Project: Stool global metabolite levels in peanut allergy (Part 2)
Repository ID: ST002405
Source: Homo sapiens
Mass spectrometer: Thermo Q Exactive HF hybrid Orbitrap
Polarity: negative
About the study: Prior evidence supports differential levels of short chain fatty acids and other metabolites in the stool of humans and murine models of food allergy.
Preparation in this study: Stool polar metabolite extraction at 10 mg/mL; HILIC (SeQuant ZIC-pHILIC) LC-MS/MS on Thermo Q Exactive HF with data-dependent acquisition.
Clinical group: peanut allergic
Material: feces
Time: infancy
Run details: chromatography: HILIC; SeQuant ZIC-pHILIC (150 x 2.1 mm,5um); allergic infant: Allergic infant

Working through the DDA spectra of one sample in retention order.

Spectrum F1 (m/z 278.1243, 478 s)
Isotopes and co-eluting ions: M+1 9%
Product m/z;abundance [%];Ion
101.0234;8;
116.0708;100;C5H10NO2-
158.0818;3;
188.0926;23;C8H14NO4- (C3H6O3 lost)
278.1254;7;C11H20NO7- precursor
Ion formula C11H20NO7-; adduct and structure open. Confidence 1.00.

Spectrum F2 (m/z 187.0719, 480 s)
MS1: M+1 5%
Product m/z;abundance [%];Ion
58.0287;40;
70.9206;2;
74.0236;4;
77.9462;2;
84.0443;3;
101.0709;7;
107.8821;2;
125.0712;68;C6H9N2O- (CH2O3 lost)
127.0505;67;C5H7N2O2- (C2H4O2 lost)
128.0345;14;C5H6NO3- (C2H5NO lost)
143.0818;13;C6H11N2O2- (CO2 lost)
145.0612;70;C5H9N2O3- (C2H2O lost)
169.0614;33;C7H9N2O3- (H2O lost)
187.0724;100;C7H11N2O4- precursor
Level 2: Aceglutamide | C7H12N2O4 | [M-H]- | CC(=O)NC(CCC(N)=O)C(=O)O Regioisomers cannot be ruled out by MS2. Class: Carboxylic acids and derivatives.

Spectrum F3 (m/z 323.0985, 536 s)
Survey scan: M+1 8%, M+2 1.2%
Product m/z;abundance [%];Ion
59.0127;12;
71.0128;20;
85.0284;11;
87.0077;38;
89.0231;10;
101.0233;9;
113.0236;42;C5H5O3-
129.0186;9;C5H5O4-
143.0341;9;
159.0293;11;C6H7O5-
161.0453;17;C6H9O5-
177.0401;43;C6H9O6-
233.0668;20;C9H13O7- (C3H6O3 lost)
323.0989;100;C12H19O10- precursor
Ion formula C12H19O10-; adduct and structure open. Confidence 0.99.

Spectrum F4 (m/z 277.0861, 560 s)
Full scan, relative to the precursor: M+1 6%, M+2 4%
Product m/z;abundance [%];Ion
125.0236;3;
128.0345;100;C5H6NO3-
148.0431;41;C5H10NO2S-
167.0822;8;C8H11N2O2-
211.0724;2;C9H11N2O4- (CH6OS lost)
215.0856;5;C9H15N2O2S- (CH2O3 lost)
241.0650;13;C10H13N2O3S- (2 H2O lost)
259.0763;30;C10H15N2O4S- (H2O lost)
277.0884;28;C10H17N2O5S- precursor
C10H18N2O5S, seen as [M-H]-. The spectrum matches gamma-Glutamylmethionine, CSCCC(N=C(O)CCC(N)C(=O)O)C(=O)O (MSI level 2).

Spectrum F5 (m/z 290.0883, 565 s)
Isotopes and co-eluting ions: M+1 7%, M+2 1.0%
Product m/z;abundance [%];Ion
84.0446;3;
101.0235;3;
128.0345;100;C5H6NO3-
170.0452;9;C7H8NO4-
200.0563;99;C8H10NO5- (C3H6O3 lost)
212.0567;4;
230.0668;7;C9H12NO6- (C2H4O2 lost)
254.0672;4;
272.0785;5;C11H14NO7- (H2O lost)
290.0888;47;C11H16NO8- precursor
C11H16NO8-; most likely C11H17NO8 as [M-H]-. No structure assigned. Class: Carboxylic acids and derivatives. Confidence 0.99.
Possible structures for C11H17NO8 [M-H]- (probability): N-Fructosyl pyroglutamate, O=C(O)C1CCC(=O)N1CC1(O)OC(CO)C(O)C1O 30% | O=C(O)C1CCC(=O)N1CC1(O)OCC(O)C(O)C1O 17% | O=C(CN1C(=O)CCC1C(=O)O)C(O)C(O)C(O)CO 5% | something else 48%

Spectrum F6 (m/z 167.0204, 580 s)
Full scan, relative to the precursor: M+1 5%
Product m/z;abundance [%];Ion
69.0084;3;
96.0193;5;
97.0034;1;
124.0144;25;C4H2N3O2- (HNCO lost)
142.0252;1;
167.0206;100;C5H3N4O3- precursor
[M-H]- of Uric acid (C5H4N4O3); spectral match. O=c1[nH]c(=O)c2[nH]c(=O)[nH]c2[nH]1 Isomers are not excluded.

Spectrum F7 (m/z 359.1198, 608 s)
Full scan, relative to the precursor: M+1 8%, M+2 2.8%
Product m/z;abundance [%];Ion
59.0127;5;
71.0126;2;
85.0284;4;
161.0450;6;C6H9O5-
167.0203;4;C4H7O7-
179.0557;100;C6H11O6-
Ion formula C12H23O12-; adduct and structure open. Class: Organooxygen compounds. Confidence 0.99.

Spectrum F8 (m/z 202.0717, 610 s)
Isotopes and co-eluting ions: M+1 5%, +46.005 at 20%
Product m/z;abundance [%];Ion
71.0126;7;
72.0444;10;
73.0285;42;
100.0394;14;
102.0551;39;
114.0916;12;C6H12NO- (C2O4 lost)
128.0345;77;C5H6NO3- (C3H6O2 lost)
130.0501;9;C5H8NO3- (C3H4O2 lost)
140.0708;5;
146.0453;7;C5H8NO4- (C3H4O lost)
158.0816;46;C7H12NO3- (CO2 lost)
184.0611;36;C8H10NO4- (H2O lost)
202.0719;100;C8H12NO5- precursor
Ion formula C8H12NO5-; adduct and structure open. Class: Carboxylic acids and derivatives. Confidence 1.00.

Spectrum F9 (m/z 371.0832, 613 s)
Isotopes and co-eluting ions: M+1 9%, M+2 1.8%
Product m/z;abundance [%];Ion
57.0334;6;
67.0177;2;
71.0128;13;
77.0535;2;
77.9474;2;
85.0284;7;
99.0074;2;
107.8841;2;
129.0185;100;C5H5O4-
135.0439;3;
179.0560;21;C6H11O6-
191.0195;85;C6H7O7-
191.0553;10;C7H11O6-
Ion formula C12H19O13-; adduct and structure open. Confidence 0.92.

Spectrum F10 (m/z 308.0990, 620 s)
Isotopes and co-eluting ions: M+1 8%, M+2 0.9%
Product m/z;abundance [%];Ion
87.0078;100;
98.0602;7;
101.0237;2;C4H5O3-
119.0342;6;C4H7O4-
170.0454;24;C7H8NO4-
290.0896;2;C11H16NO8- (H2O lost)
308.0996;26;C11H18NO9- precursor
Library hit: N-acetylneuraminate; C11H19NO9; [M-H]-; CC(O)=NC1C(O)CC(O)(C(=O)O)OC1C(O)C(O)CO. The isomer Aceneuramic acid (CC(=O)NC(C(O)CC(=O)C(=O)O)C(O)C(O)C(O)CO) fits about as well.

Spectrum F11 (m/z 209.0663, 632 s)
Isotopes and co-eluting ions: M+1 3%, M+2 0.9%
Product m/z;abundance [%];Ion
59.0128;15;
71.0129;9;C3H3O2-
72.9919;2;
73.0283;1;
75.0073;2;
85.0285;14;
89.0230;5;
101.0234;11;
119.0334;4;
131.0343;16;C5H7O4- (C2H6O3 lost)
147.0445;2;
161.0448;2;
191.0559;54;C7H11O6- (H2O lost)
209.0670;100;C7H13O7- precursor
C7H13O7-; most likely C7H14O7 as [M-H]-. No structure assigned. Confidence 0.96.
Possible structures for C7H14O7 [M-H]- (probability): 2,4,5,6,7-pentahydroxyheptanoic acid, O=C(O)C(O)CC(O)C(O)C(O)CO 31% | 3,4,5,6,7-pentahydroxyheptanoic acid, O=C(O)CC(O)C(O)C(O)C(O)CO 10% | 2,3,5,6,7-pentahydroxyheptanoic acid, O=C(O)C(O)C(O)CC(O)C(O)CO 4% | 2,3,4,5,6-pentahydroxy-4-methylhexanoic acid, CC(O)(C(O)CO)C(O)C(O)C(=O)O 3% | something else 52%

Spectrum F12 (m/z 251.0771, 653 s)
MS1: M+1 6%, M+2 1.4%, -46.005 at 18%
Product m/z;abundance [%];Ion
59.0128;5;
69.0334;1;
71.0128;5;
72.9919;1;
85.0283;5;
97.0287;1;
101.0232;2;
111.0440;1;
119.0347;1;
125.0237;1;
131.0343;2;C5H7O4-
143.0349;2;C6H7O4-
161.0450;33;C6H9O5- (C3H6O3 lost)
251.0778;100;C9H15O8- precursor
Ion formula C9H15O8-; adduct and structure open. Confidence 0.91.

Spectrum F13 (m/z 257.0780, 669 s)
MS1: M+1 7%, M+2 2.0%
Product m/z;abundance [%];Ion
82.0288;13;
84.0445;6;
109.0397;6;
109.0761;4;
123.0557;9;C6H7N2O-
127.0502;7;
128.0345;100;C5H6NO3-
165.0663;14;C8H9N2O2- (C2H4O4 lost)
169.0978;9;C8H13N2O2- (C2O4 lost)
195.0775;10;C9H11N2O3- (CH2O3 lost)
213.0883;19;C9H13N2O4- (CO2 lost)
239.0676;81;C10H11N2O5- (H2O lost)
257.0783;72;C10H13N2O6- precursor
Ion formula C10H13N2O6-; adduct and structure open. Class: Carboxylic acids and derivatives. Confidence 1.00.

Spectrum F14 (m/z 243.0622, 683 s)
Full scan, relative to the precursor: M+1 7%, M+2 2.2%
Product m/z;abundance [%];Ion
71.0127;15;
82.0289;6;C4H4NO-
88.0393;2;
109.0396;7;
115.0028;35;
127.0505;84;C5H7N2O2-
128.0345;59;C5H6NO3-
155.0819;8;C7H11N2O2- (C2O4 lost)
199.0725;31;C8H11N2O4- (CO2 lost)
225.0520;10;C9H9N2O5- (H2O lost)
243.0627;100;C9H11N2O6- precursor
Ion formula C9H11N2O6-; adduct and structure open. Class: Peptidomimetics. Confidence 0.99.

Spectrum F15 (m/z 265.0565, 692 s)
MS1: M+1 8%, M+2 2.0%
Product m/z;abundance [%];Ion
67.0179;3;
87.0078;13;
111.0079;100;C5H3O3-
136.0394;3;
173.0087;13;C6H5O6- (C3H8O3 lost)
221.0928;3;
265.0552;16;C9H13O9- precursor
C9H13O9-; most likely C9H14O9 as [M-H]-. No structure assigned. Class: Carboxylic acids and derivatives. Confidence 0.99.
Possible structures for C9H14O9 [M-H]- (probability): O=C(O)CC(O)(CC(=O)OC(CO)CO)C(=O)O 10% | Monoglyceride, O=C(O)CC(O)(CC(=O)OCC(O)CO)C(=O)O 6% | something else 84%

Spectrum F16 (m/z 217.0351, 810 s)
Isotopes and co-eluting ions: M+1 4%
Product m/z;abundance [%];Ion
55.0179;2;
57.0335;3;
69.0334;1;
77.9522;1;
85.0286;7;C4H5O2-
95.0128;2;
99.0442;2;
113.0234;25;
125.0233;4;
139.0027;6;
145.0975;3;
157.0137;40;C6H5O5- (C2H4O2 lost)
199.0246;6;C8H7O6- (H2O lost)
217.0354;100;C8H9O7- precursor
Ion formula C8H9O7-; adduct and structure open. Confidence 0.97.

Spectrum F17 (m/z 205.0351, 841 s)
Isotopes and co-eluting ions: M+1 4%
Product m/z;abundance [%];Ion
71.0126;2;
71.0490;9;
81.0334;2;
85.0284;5;
87.0078;13;C3H3O3-
99.0445;7;C5H7O2-
101.0232;5;
125.0236;100;C6H5O3- (CH4O4 lost)
187.0235;4;
205.0355;26;C7H9O7- precursor
Putatively 2-methylcitrate (C7H10O7, [M-H]-): CC(C(=O)O)C(O)(CC(=O)O)C(=O)O. Class: Organic acids and derivatives > Carboxylic acids and derivatives.

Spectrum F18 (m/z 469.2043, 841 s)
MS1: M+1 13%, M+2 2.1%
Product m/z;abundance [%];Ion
101.0235;11;
145.0975;100;C6H13N2O2-
187.1079;3;
217.1194;48;C9H17N2O4-
289.1410;9;C12H21N2O6-
300.3282;4;
307.1520;22;C12H23N2O7-
379.1728;16;C15H27N2O9- (C3H6O3 lost)
469.2048;75;C18H33N2O12- precursor
C18H33N2O12-; most likely C18H34N2O12 as [M-H]-. No structure assigned. Confidence 0.97.
Possible structures for C18H34N2O12 [M-H]- (probability): NC(CCCCNCC(=O)C(O)C(OC1OC(CO)C(O)C(O)C1O)C(O)CO)C(=O)O 13% | NC(CCCCNCC1(O)OCC(O)C(OC2OC(CO)C(O)C(O)C2O)C1O)C(=O)O 7% | O=C(O)C(CCCCNCC(=O)C(O)C(O)C(O)CO)NCC(=O)C(O)C(O)C(O)CO 6% | something else 74%

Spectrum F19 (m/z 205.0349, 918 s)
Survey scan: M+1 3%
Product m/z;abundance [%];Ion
71.0487;6;
99.0443;16;C5H7O2-
101.0233;14;
115.0385;10;
125.0236;100;C6H5O3- (CH4O4 lost)
143.0344;16;C6H7O4- (CH2O3 lost)
145.0136;49;C5H5O5- (C2H4O2 lost)
155.8145;3;
187.0247;51;C7H7O6- (H2O lost)
205.0354;94;C7H9O7- precursor
Ion formula C7H9O7-; adduct and structure open. Class: Carboxylic acids and derivatives. Confidence 1.00.

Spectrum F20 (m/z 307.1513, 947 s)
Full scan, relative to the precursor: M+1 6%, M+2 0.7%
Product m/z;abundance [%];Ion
101.0235;11;C4H5O3-
145.0975;100;C6H13N2O2-
217.1194;36;C9H17N2O4- (C3H6O3 lost)
247.1286;3;
300.3264;2;
307.1516;31;C12H23N2O7- precursor
Ion formula C12H23N2O7-; adduct and structure open. Class: Carboxylic acids and derivatives. Confidence 1.00.

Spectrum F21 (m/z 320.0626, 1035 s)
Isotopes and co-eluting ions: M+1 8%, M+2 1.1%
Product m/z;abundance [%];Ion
86.0233;3;
110.0239;100;C5H4NO2-
111.0079;11;C5H3O3-
128.0345;34;C5H6NO3-
172.0610;4;C7H10NO4-
196.0613;8;C9H10NO4-
216.0505;6;C8H10NO6-
240.0516;85;C10H10NO6- (CH4O4 lost)
284.0428;8;C11H10NO8- (2 H2O lost)
302.0522;44;C11H12NO9- (H2O lost)
320.0629;6;C11H14NO10- precursor
C11H14NO10-; most likely C11H15NO10 as [M-H]-. No structure assigned. Class: Carboxylic acids and derivatives. Confidence 0.99.
Possible structures for C11H15NO10 [M-H]- (probability): O=C(O)CCC(NC(=O)CC(O)(CC(=O)O)C(=O)O)C(=O)O 47% | O=C(O)CCC(NC(=O)C(O)(CC(=O)O)CC(=O)O)C(=O)O 30% | something else 23%
